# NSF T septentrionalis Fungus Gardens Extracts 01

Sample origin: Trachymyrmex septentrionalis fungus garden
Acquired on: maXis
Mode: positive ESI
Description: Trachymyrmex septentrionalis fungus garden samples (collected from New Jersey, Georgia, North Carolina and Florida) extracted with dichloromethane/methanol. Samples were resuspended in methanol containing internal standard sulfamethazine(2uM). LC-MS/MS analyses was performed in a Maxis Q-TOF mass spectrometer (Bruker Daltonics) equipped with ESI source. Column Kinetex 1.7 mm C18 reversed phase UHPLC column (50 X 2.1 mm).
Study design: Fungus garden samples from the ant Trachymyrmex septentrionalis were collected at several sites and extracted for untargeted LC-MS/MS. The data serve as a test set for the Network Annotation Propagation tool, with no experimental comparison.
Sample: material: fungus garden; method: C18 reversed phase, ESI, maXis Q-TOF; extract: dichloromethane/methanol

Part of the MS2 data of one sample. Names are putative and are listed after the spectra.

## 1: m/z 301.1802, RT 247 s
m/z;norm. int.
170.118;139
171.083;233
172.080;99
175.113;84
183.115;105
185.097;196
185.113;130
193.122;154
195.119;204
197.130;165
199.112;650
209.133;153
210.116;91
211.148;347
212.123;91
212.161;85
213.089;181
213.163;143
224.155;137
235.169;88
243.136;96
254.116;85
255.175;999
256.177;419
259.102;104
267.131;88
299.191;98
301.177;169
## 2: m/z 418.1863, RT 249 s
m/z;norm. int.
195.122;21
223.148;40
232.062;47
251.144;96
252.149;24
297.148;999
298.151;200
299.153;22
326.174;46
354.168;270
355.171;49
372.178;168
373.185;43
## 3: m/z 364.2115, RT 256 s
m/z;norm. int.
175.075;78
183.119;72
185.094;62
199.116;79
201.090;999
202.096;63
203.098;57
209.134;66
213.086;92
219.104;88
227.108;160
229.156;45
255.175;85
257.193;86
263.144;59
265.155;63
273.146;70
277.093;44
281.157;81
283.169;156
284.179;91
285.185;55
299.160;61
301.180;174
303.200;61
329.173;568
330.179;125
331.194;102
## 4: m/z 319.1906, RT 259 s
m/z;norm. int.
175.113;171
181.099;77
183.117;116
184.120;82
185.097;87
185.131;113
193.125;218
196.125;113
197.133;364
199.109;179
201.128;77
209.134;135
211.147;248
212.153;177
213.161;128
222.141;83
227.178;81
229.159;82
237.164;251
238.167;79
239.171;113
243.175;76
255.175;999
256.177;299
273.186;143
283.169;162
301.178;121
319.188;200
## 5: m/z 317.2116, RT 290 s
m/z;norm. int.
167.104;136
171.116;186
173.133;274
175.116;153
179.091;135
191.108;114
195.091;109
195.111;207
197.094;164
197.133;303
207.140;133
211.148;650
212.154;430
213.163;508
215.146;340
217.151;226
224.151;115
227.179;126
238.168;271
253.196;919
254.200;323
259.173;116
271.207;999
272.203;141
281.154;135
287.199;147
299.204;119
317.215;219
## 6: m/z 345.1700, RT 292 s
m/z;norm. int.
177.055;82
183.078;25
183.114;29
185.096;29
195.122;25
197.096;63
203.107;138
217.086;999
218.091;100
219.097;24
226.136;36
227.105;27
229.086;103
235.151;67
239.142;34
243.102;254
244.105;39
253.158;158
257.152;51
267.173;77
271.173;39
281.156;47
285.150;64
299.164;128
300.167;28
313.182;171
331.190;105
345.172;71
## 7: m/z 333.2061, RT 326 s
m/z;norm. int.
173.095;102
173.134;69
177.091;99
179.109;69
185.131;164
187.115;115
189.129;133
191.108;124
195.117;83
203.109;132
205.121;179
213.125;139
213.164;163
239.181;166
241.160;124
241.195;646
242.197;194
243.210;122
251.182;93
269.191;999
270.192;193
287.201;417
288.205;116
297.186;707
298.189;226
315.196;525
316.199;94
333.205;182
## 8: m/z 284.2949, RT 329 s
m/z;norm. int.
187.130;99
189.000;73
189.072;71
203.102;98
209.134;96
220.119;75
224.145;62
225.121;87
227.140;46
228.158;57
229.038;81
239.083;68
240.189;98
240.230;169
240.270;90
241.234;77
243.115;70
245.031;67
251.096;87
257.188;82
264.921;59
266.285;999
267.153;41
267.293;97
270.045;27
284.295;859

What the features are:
1 (301.1802): Composition C19H25O3+; not identified further.
Annotated peaks: m/z 175.113 C12H15O+; m/z 193.122 C12H17O2+; m/z 199.112 C14H15O+; m/z 209.133 C16H17+; m/z 211.148 C16H19+; m/z 213.163 C16H21+; m/z 224.155 C17H20+•; m/z 235.169 C15H23O2+; m/z 255.175 C18H23O+; m/z 301.177 precursor
2 (418.1863): C22H28NO7+; most likely C22H27NO7 as [M+H]+. No structure assigned.
Annotated peaks: m/z 223.148 C17H19+; m/z 251.144 C18H19O+; m/z 297.148 C19H21O3+; m/z 326.174 C20H24NO3+; m/z 354.168 C21H24NO4+
3 (364.2115): Composition C20H30NO5+; not identified further. (p = 0.99).
Annotated peaks: m/z 175.075 C11H11O2+; m/z 201.090 C13H13O2+; m/z 255.175 C18H23O+; m/z 283.169 C19H23O2+; m/z 285.185 C19H25O2+; m/z 301.180 C19H25O3+; m/z 329.173 C20H25O4+
4 (319.1906): Composition C19H27O4+; not identified further.
Annotated peaks: m/z 183.117 C14H15+; m/z 185.097 C13H13O+; m/z 185.131 C14H17+; m/z 196.125 C15H16+•; m/z 197.133 C15H17+; m/z 201.128 C14H17O+; m/z 211.147 C16H19+; m/z 227.178 C17H23+; m/z 229.159 C16H21O+; m/z 237.164 C18H21+; m/z 255.175 C18H23O+; m/z 283.169 C19H23O2+; m/z 319.188 precursor
5 (317.2116): Composition C20H29O3+; not identified further.
Annotated peaks: m/z 171.116 C13H15+; m/z 173.133 C13H17+; m/z 197.133 C15H17+; m/z 211.148 C16H19+; m/z 213.163 C16H21+; m/z 227.179 C17H23+; m/z 253.196 C19H25+; m/z 271.207 C19H27O+; m/z 287.199 C19H27O2+; m/z 317.215 precursor
6 (345.1700): C20H25O5+; most likely C20H24O5 as [M+H]+. No structure assigned. Likely class: Prenol lipids. (p = 0.96).
Annotated peaks: m/z 177.055 C10H9O3+; m/z 197.096 C14H13O+; m/z 203.107 C13H15O2+; m/z 217.086 C13H13O3+; m/z 229.086 C14H13O3+; m/z 243.102 C15H15O3+; m/z 253.158 C18H21O+; m/z 267.173 C19H23O+; m/z 285.150 C18H21O3+; m/z 299.164 C19H23O3+; m/z 345.172 precursor
Ranked candidates for C20H24O5 [M+H]+: 0.14 CC(C(=O)O)c1ccc2c(c1)C(=O)CC1C(C)(C(=O)O)CCCC21C (in silico); 0.05 CC1(C(=O)O)CCCC2(C)C3=C(CCC12)C(=O)C1=C(CC3)C(=O)OC1; 0.81 something else
7 (333.2061): C20H29O4+; most likely C20H28O4 as [M+H]+. No structure assigned.
Annotated peaks: m/z 173.095 C12H13O+; m/z 177.091 C11H13O2+; m/z 185.131 C14H17+; m/z 205.121 C13H17O2+; m/z 213.164 C16H21+; m/z 241.160 C17H21O+; m/z 241.195 C18H25+; m/z 243.210 C18H27+; m/z 269.191 C19H25O+; m/z 287.201 C19H27O2+; m/z 297.186 C20H25O2+; m/z 315.196 C20H27O3+; m/z 333.205 precursor
8 (284.2949): Composition C18H38NO+; not identified further.
Annotated peaks: m/z 266.285 C18H36N+; m/z 284.295 precursor
